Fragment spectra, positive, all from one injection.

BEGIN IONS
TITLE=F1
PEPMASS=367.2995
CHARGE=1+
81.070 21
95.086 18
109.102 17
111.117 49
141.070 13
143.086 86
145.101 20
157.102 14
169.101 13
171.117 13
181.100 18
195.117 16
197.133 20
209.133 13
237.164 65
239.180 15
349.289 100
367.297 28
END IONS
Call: C26H39O+; most likely C26H42O3 as [M+H-2H2O]+. No structure assigned. Likely class: Steroids and steroid derivatives. (p = 0.74). Elutes at 732 s.
Annotated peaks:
- m/z 81.070 C6H9+
- m/z 95.086 C7H11+
- m/z 109.102 C8H13+
- m/z 111.117 C8H15+
- m/z 141.070 C11H9+
- m/z 143.086 C11H11+
- m/z 157.102 C12H13+
- m/z 169.101 C13H13+
- m/z 171.117 C13H15+
- m/z 195.117 C15H15+
- m/z 197.133 C15H17+
- m/z 209.133 C16H17+
- m/z 237.164 C18H21+
- m/z 239.180 C18H23+
- m/z 349.289 C26H37+ (H2O lost)
- m/z 367.297 precursor

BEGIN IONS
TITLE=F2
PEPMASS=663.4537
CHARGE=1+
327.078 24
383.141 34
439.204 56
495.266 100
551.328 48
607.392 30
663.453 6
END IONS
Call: Putatively Tris(2,4-di-tert-butylphenyl)phosphate (C42H63O4P, [M+H]+): CC(C)(C)c1ccc(OP(=O)(Oc2ccc(C(C)(C)C)cc2C(C)(C)C)Oc2ccc(C(C)(C)C)cc2C(C)(C)C)c(C(C)(C)C)c1. Elutes at 737 s.
Annotated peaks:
- m/z 383.141 C22H24O4P+
- m/z 439.204 C26H32O4P+
- m/z 495.266 C30H40O4P+
- m/z 551.328 C34H48O4P+
- m/z 607.392 C38H56O4P+ (C4H8 lost)
- m/z 663.453 precursor

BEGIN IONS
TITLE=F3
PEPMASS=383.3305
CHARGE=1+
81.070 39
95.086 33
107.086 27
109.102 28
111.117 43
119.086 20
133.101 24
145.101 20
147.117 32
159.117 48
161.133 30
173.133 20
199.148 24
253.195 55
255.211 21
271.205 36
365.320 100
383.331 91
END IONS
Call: The ion is C27H43O+. (p = 1.00). Elutes at 702 s.
Candidates, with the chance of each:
- 7-dehydrodesmosterol, CC(C)=CCCC(C)C1CCC2C3=CC=C4CC(O)CCC4(C)C3CCC21C as [M+H]+ 0.10
- 7alpha,25-dihydroxycholesterol, CC(CCCC(C)(C)O)C1CCC2C3C(O)C=C4CC(O)CCC4(C)C3CCC12C as [M+H-2H2O]+ 0.06
- something else 0.84
Annotated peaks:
- m/z 81.070 C6H9+
- m/z 95.086 C7H11+
- m/z 107.086 C8H11+
- m/z 109.102 C8H13+
- m/z 111.117 C8H15+
- m/z 119.086 C9H11+
- m/z 147.117 C11H15+
- m/z 159.117 C12H15+
- m/z 161.133 C12H17+
- m/z 173.133 C13H17+
- m/z 199.148 C15H19+
- m/z 253.195 C19H25+
- m/z 255.211 C19H27+
- m/z 365.320 C27H41+ (H2O lost)
- m/z 383.331 precursor

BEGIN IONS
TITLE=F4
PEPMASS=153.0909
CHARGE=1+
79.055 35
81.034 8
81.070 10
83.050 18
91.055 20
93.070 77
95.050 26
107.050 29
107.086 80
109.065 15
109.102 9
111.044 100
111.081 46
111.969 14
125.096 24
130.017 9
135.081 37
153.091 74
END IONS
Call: The ion is C9H13O2+. (p = 1.00). Elutes at 818 s.
Annotated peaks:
- m/z 79.055 C6H7+ (C3H6O2 lost)
- m/z 81.034 C5H5O+ (C4H8O lost)
- m/z 81.070 C6H9+ (C3H4O2 lost)
- m/z 83.050 C5H7O+ (C4H6O lost)
- m/z 91.055 C7H7+ (C2H6O2 lost)
- m/z 93.070 C7H9+ (C2H4O2 lost)
- m/z 95.050 C6H7O+ (C3H6O lost)
- m/z 107.050 C7H7O+ (C2H6O lost)
- m/z 107.086 C8H11+ (CH2O2 lost)
- m/z 109.065 C7H9O+ (C2H4O lost)
- m/z 109.102 C8H13+ (CO2 lost)
- m/z 111.044 C6H7O2+ (C3H6 lost)
- m/z 111.081 C7H11O+ (C2H2O lost)
- m/z 125.096 C8H13O+ (CO lost)
- m/z 135.081 C9H11O+ (H2O lost)
- m/z 153.091 precursor

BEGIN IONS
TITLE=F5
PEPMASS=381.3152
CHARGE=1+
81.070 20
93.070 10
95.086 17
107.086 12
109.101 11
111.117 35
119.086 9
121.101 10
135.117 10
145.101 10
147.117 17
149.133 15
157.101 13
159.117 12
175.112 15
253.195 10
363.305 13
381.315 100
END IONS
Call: The ion is C27H41O+. Likely class: Steroids and steroid derivatives. (p = 1.00). Elutes at 778 s.
Annotated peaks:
- m/z 81.070 C6H9+
- m/z 93.070 C7H9+
- m/z 95.086 C7H11+
- m/z 107.086 C8H11+
- m/z 109.101 C8H13+
- m/z 111.117 C8H15+
- m/z 119.086 C9H11+
- m/z 135.117 C10H15+
- m/z 147.117 C11H15+
- m/z 149.133 C11H17+
- m/z 157.101 C12H13+
- m/z 159.117 C12H15+
- m/z 175.112 C12H15O+
- m/z 253.195 C19H25+
- m/z 363.305 C27H39+ (H2O lost)
- m/z 381.315 precursor

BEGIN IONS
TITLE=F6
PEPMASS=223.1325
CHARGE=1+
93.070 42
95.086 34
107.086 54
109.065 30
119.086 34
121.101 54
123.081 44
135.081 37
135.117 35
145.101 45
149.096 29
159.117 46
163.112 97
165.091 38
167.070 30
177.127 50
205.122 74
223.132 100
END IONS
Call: Level 3: related to the [M+H]+ ion of Eremofortin B, CC(C)=C1CC2(C)C(=CC1=O)C1OC1C(O)C2C, with -C2H2 (-26.0157 Da). (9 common, 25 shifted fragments) Ion C13H19O3+, neutral C13H18O3. The formula is firmer than the structure. Elutes at 900 s.
Annotated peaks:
- m/z 93.070 C7H9+
- m/z 95.086 C7H11+
- m/z 107.086 C8H11+
- m/z 109.065 C7H9O+
- m/z 119.086 C9H11+
- m/z 135.081 C9H11O+ (C4H8O2 lost)
- m/z 135.117 C10H15+ (C3H4O3 lost)
- m/z 149.096 C10H13O+ (C3H6O2 lost)
- m/z 159.117 C12H15+ (CH2O2 + H2O lost)
- m/z 163.112 C11H15O+ (C2H4O2 lost)
- m/z 165.091 C10H13O2+ (C3H6O lost)
- m/z 167.070 C9H11O3+ (C4H8 lost)
- m/z 177.127 C12H17O+ (CH2O2 lost)
- m/z 205.122 C13H17O2+ (H2O lost)
- m/z 223.132 precursor

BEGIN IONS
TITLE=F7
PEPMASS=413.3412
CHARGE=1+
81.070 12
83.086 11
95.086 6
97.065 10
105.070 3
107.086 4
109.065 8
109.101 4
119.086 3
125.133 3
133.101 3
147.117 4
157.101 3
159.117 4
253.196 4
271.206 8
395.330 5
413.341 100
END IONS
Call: C28H45O2+; most likely C28H44O2 as [M+H]+. No structure assigned. (p = 0.90). Elutes at 721 s.
Annotated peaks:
- m/z 81.070 C6H9+
- m/z 83.086 C6H11+
- m/z 95.086 C7H11+
- m/z 97.065 C6H9O+
- m/z 105.070 C8H9+
- m/z 107.086 C8H11+
- m/z 109.065 C7H9O+
- m/z 109.101 C8H13+
- m/z 119.086 C9H11+
- m/z 125.133 C9H17+
- m/z 147.117 C11H15+
- m/z 157.101 C12H13+
- m/z 159.117 C12H15+
- m/z 253.196 C19H25+
- m/z 271.206 C19H27O+
- m/z 413.341 precursor

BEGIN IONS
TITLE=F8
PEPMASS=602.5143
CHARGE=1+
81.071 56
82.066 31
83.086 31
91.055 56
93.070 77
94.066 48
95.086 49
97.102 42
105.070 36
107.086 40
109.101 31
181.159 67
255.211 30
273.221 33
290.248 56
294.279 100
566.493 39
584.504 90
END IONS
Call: Tentative composition C38H68NO4+. (p = 0.81). Elutes at 719 s.
Annotated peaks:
- m/z 81.071 C6H9+
- m/z 82.066 C5H8N+
- m/z 83.086 C6H11+
- m/z 91.055 C7H7+
- m/z 93.070 C7H9+
- m/z 94.066 C6H8N+
- m/z 95.086 C7H11+
- m/z 97.102 C7H13+
- m/z 105.070 C8H9+
- m/z 107.086 C8H11+
- m/z 109.101 C8H13+
- m/z 181.159 C12H21O+
- m/z 255.211 C19H27+
- m/z 273.221 C19H29O+
- m/z 290.248 C19H32NO+
- m/z 294.279 C19H36NO+
- m/z 566.493 C38H64NO2+ (2 H2O lost)
- m/z 584.504 C38H66NO3+ (H2O lost)

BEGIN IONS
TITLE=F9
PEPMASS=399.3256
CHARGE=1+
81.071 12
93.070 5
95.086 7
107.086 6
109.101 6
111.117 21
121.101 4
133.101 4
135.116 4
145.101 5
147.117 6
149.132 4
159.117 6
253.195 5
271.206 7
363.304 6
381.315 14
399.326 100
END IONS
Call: The ion is C27H43O2+. (p = 1.00). Elutes at 711 s.
Annotated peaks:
- m/z 81.071 C6H9+
- m/z 93.070 C7H9+
- m/z 95.086 C7H11+
- m/z 107.086 C8H11+
- m/z 109.101 C8H13+
- m/z 111.117 C8H15+
- m/z 135.116 C10H15+
- m/z 147.117 C11H15+
- m/z 149.132 C11H17+
- m/z 159.117 C12H15+
- m/z 253.195 C19H25+
- m/z 271.206 C19H27O+
- m/z 381.315 C27H41O+ (H2O lost)
- m/z 399.326 precursor

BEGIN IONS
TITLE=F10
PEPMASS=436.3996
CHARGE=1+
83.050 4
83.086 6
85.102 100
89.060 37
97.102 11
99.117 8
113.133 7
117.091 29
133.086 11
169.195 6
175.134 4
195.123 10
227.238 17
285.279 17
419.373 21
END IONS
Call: C24H54NO5+; most likely C24H50O5 as [M+NH4]+. No structure assigned. Likely class: Organooxygen compounds. (p = 0.97). Elutes at 704 s.
Candidates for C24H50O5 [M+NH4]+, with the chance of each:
- 2-[2-[2-(2-hexadecoxyethoxy)ethoxy]ethoxy]ethanol, CCCCCCCCCCCCCCCCOCCOCCOCCOCCO 0.43
- CCCCCCCCCCCCOCC(C)OCC(C)OCC(C)OCC(C)O 0.08
- CCCCCCCCCCCCCCCOCC(C)OCCOCCOCCO (in silico) 0.03
- something else 0.46
Annotated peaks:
- m/z 83.050 C5H7O+
- m/z 83.086 C6H11+
- m/z 85.102 C6H13+
- m/z 97.102 C7H13+
- m/z 99.117 C7H15+
- m/z 113.133 C8H17+
- m/z 117.091 C6H13O2+
- m/z 169.195 C12H25+
- m/z 175.134 C9H19O3+
- m/z 195.123 C8H19O5+
- m/z 227.238 C15H31O+
- m/z 419.373 C24H51O5+ (NH3 lost)

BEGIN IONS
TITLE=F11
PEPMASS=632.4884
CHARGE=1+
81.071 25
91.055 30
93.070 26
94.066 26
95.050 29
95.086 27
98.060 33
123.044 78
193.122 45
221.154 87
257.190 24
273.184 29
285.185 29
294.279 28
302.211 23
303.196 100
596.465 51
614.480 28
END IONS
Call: The ion is C38H66NO6+. (p = 0.97). Elutes at 726 s.
Annotated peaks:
- m/z 81.071 C6H9+
- m/z 91.055 C7H7+
- m/z 93.070 C7H9+
- m/z 94.066 C6H8N+
- m/z 95.050 C6H7O+
- m/z 95.086 C7H11+
- m/z 98.060 C5H8NO+
- m/z 123.044 C7H7O2+
- m/z 193.122 C12H17O2+
- m/z 221.154 C14H21O2+
- m/z 257.190 C18H25O+
- m/z 273.184 C18H25O2+
- m/z 285.185 C19H25O2+
- m/z 294.279 C19H36NO+
- m/z 302.211 C19H28NO2+
- m/z 303.196 C19H27O3+
- m/z 614.480 C38H64NO5+ (H2O lost)

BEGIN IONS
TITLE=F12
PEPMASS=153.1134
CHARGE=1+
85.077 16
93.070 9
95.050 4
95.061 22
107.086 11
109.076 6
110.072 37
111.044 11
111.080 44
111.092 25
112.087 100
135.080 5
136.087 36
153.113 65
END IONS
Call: The ion is C7H13N4+. (p = 1.00). Elutes at 701 s.
Annotated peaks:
- m/z 85.077 C4H9N2+ (C3H4N2 lost)
- m/z 95.061 C5H7N2+ (C2H6N2 lost)
- m/z 109.076 C6H9N2+ (CH4N2 lost)
- m/z 110.072 C5H8N3+ (C2H5N lost)
- m/z 111.092 C6H11N2+ (CH2N2 lost)
- m/z 112.087 C5H10N3+ (C2H3N lost)
- m/z 136.087 C7H10N3+ (NH3 lost)
- m/z 153.113 precursor

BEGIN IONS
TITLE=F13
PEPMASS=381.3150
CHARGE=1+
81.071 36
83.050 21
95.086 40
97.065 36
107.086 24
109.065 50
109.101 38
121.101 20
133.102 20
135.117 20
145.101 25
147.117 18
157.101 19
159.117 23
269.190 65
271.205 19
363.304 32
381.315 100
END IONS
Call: The ion is C27H41O+. (p = 0.97). Elutes at 725 s.
Annotated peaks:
- m/z 81.071 C6H9+
- m/z 83.050 C5H7O+
- m/z 95.086 C7H11+
- m/z 97.065 C6H9O+
- m/z 107.086 C8H11+
- m/z 109.065 C7H9O+
- m/z 109.101 C8H13+
- m/z 135.117 C10H15+
- m/z 147.117 C11H15+
- m/z 157.101 C12H13+
- m/z 159.117 C12H15+
- m/z 269.190 C19H25O+
- m/z 271.205 C19H27O+
- m/z 363.304 C27H39+ (H2O lost)
- m/z 381.315 precursor

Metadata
Source given for the study: environmental samples
MS platform: Q Exactive
This injection: extract: PPL solid-phase extraction; setting: sea foam; method: positive mode; material: seawater dissolved organic matter
Title: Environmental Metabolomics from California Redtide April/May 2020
